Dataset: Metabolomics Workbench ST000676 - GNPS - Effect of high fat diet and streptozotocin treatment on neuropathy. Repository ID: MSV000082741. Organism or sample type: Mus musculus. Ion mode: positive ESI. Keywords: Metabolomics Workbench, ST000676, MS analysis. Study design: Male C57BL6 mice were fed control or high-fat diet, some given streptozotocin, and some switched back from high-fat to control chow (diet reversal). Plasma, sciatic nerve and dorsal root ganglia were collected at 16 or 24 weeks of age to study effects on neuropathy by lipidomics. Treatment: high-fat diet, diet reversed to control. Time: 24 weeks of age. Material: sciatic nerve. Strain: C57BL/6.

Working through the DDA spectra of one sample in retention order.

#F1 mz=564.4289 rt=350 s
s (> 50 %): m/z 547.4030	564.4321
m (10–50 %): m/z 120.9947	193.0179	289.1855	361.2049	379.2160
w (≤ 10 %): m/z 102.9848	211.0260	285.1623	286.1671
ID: Ion formula C30H62NO6S+; adduct and structure open.
Peak assignments: 102.9848: C3H3O2S+; 120.9947: C3H5O3S+; 193.0179: C6H9O5S+; 211.0260: C6H11O6S+; 379.2160: C18H35O6S+ (C12H27N lost); 547.4030: C30H59O6S+ (NH3 lost); 564.4321: precursor

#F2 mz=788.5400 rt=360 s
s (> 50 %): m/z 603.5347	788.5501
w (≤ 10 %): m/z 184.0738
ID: Ion formula C42H79NO10P+; adduct and structure open. Likely class: Glycerophospholipids.
Peak assignments: 603.5347: C39H71O4+ (C3H8NO6P lost); 788.5501: precursor

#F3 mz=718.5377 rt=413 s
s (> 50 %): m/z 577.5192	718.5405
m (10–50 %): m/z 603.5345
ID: Level 3: PE 34:1 | C39H76NO8P | [M+H]+. Only the total of carbons and double bonds is known.
Peak assignments: 577.5192: C37H69O4+ (C2H8NO4P lost); 718.5405: precursor

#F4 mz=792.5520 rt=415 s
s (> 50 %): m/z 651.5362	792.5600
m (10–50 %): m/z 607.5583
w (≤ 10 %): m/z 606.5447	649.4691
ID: Fragments are those of a phosphatidylethanolamine. Mass fits PE 40:6, C45H78NO8P, as [M+H]+. Sum composition; the individual chains are not resolved.
Peak assignments: 651.5362: C43H71O4+ (C2H8NO4P lost); 792.5600: precursor

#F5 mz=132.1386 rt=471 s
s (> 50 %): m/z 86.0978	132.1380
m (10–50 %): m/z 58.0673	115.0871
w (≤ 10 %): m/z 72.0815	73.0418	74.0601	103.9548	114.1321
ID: Ion C7H18NO+, likely [M+H]+ of C7H17NO; structure open. Likely class: Organonitrogen compounds.
Peak assignments: 72.0815: C4H10N+ (C3H8O lost); 86.0978: C5H12N+ (C2H6O lost); 132.1380: precursor

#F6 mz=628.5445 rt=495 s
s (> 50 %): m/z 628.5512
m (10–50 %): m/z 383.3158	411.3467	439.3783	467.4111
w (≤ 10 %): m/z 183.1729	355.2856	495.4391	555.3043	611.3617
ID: Ion formula probably C37H74NO6+.
Peak assignments: 183.1729: C12H23O+; 355.2856: C21H39O4+; 383.3158: C23H43O4+; 411.3467: C25H47O4+; 439.3783: C27H51O4+ (C10H23NO2 lost); 467.4111: C29H55O4+ (C8H19NO2 lost); 495.4391: C31H59O4+ (C6H15NO2 lost); 628.5512: precursor

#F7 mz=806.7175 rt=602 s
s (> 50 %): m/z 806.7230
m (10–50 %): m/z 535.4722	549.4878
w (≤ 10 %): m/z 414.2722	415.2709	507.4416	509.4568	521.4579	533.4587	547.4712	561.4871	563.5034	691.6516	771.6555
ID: Ion C50H96NO6+, likely [M+NH4]+ of C50H92O6; structure open.
Peak assignments: 507.4416: C32H59O4+; 509.4568: C32H61O4+; 521.4579: C33H61O4+; 533.4587: C34H61O4+; 535.4722: C34H63O4+; 547.4712: C35H63O4+; 549.4878: C35H65O4+; 561.4871: C36H65O4+; 563.5034: C36H67O4+; 691.6516: C45H87O4+ (C5H9NO2 lost); 806.7230: precursor
